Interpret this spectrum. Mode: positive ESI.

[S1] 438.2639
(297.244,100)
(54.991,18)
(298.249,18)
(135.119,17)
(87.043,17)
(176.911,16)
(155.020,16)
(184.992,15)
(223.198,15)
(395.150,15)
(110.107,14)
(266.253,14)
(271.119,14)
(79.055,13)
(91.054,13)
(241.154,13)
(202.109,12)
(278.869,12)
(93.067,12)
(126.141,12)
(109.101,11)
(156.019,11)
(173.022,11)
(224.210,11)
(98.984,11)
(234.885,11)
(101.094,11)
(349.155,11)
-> Lipid: LPE 15:1 (C20H40NO7P, [M+H]+). Elutes at 6.0 min.
Peaks:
79.055 C6H7+
87.043 C4H7O2+
91.054 C7H7+
98.984 H4O4P+
109.101 C8H13+
297.244 C18H33O3+

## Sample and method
Organism listed for the study: Homo sapiens
Instrument: maXis
Preparation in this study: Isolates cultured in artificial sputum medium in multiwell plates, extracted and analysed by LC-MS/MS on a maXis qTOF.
Material: culture
Medium: artificial sputum medium
Title: CF Strains ASM Media
